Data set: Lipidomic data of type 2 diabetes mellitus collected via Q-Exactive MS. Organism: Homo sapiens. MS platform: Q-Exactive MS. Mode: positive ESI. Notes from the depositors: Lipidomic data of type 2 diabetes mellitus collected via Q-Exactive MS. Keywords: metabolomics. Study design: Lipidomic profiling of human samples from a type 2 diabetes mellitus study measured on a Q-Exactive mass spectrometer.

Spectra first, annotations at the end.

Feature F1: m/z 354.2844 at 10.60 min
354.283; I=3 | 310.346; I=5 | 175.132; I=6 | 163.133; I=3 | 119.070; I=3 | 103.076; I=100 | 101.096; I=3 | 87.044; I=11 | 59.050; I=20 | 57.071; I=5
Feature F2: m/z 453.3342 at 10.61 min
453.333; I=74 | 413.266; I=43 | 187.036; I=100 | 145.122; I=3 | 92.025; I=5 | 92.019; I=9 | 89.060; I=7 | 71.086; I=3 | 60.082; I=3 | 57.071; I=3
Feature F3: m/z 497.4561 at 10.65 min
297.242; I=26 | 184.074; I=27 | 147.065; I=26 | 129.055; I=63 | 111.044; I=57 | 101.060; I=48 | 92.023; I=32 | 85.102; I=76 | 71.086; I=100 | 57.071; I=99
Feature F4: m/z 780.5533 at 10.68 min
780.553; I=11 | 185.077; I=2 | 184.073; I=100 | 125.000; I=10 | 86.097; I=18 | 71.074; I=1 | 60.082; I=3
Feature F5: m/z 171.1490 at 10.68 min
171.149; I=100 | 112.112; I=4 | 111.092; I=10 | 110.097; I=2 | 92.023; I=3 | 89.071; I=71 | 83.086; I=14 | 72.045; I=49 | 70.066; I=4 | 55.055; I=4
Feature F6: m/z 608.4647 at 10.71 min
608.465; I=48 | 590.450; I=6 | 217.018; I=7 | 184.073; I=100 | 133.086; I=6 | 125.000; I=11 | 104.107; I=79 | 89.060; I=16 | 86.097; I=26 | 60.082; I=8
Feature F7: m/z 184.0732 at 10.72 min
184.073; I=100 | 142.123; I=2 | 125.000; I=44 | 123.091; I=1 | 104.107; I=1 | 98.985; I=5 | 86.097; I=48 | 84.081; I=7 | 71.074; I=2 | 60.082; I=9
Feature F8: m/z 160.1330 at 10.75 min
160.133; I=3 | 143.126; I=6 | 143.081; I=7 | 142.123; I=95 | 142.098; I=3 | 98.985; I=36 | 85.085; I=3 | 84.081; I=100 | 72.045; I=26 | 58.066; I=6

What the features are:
F1 (354.2844): C17H40NO6+; most likely C17H36O6 as [M+NH4]+. No structure assigned. Likely class: Organooxygen compounds.
Assigned peaks: 57.071 C4H9+; 59.050 C3H7O+; 87.044 C4H7O2+; 103.076 C5H11O2+; 175.132 C9H19O3+; 354.283 precursor
Ranked candidates for C17H36O6 [M+NH4]+: CCCCOCCOCCOCOCCOCCOCCCC 0.42; something else 0.58
F2 (453.3342): The ion is C28H46NaO3+. Another ion of the same compound would help confirm this.
Assigned peaks: 187.036 C9H8NaO3+; 453.333 precursor
F3 (497.4561): The ion is C31H61O4+. Likely class: Fatty Acyls.
Assigned peaks: 57.071 C4H9+; 71.086 C5H11+; 85.102 C6H13+; 101.060 C5H9O2+; 111.044 C6H7O2+; 129.055 C6H9O3+; 147.065 C6H11O4+
F4 (780.5533): Fragments are those of a phosphatidylcholine. Mass fits PC 36:5, C44H78NO8P, as [M+H]+. Sum composition; the individual chains are not resolved.
Assigned peaks: 86.097 C5H12N+; 125.000 C2H6O4P+; 184.073 C5H15NO4P+; 780.553 precursor
F5 (171.1490): C9H19N2O+; most likely C9H18N2O as [M+H]+. No structure assigned. Confidence 0.92.
Assigned peaks: 55.055 C4H7+; 70.066 C4H8N+; 72.045 C3H6NO+; 83.086 C6H11+; 89.071 C3H9N2O+; 111.092 C6H11N2+; 112.112 C7H14N+; 171.149 precursor
Ranked candidates for C9H18N2O [M+H]+: 3-Cyclohexyl-1,1-dimethylurea, CN(C)C(=O)NC1CCCCC1 0.28; something else 0.72
F6 (608.4647): Level 3: LPC 24:0 | C32H66NO7P | [M+H]+. The spectrum gives chain length, not branching or attachment site.
Assigned peaks: 60.082 C3H10N+; 86.097 C5H12N+; 104.107 C5H14NO+; 125.000 C2H6O4P+; 184.073 C5H15NO4P+; 608.465 precursor
F7 (184.0732): The ion is C5H15NO4P+.
Assigned peaks: 60.082 C3H10N+; 84.081 C5H10N+; 86.097 C5H12N+; 98.985 H4O4P+; 125.000 C2H6O4P+; 184.073 precursor
F8 (160.1330): The ion is C8H18NO2+.
Assigned peaks: 58.066 C3H8N+; 72.045 C3H6NO+; 84.081 C5H10N+; 142.123 C8H16NO+; 160.133 precursor
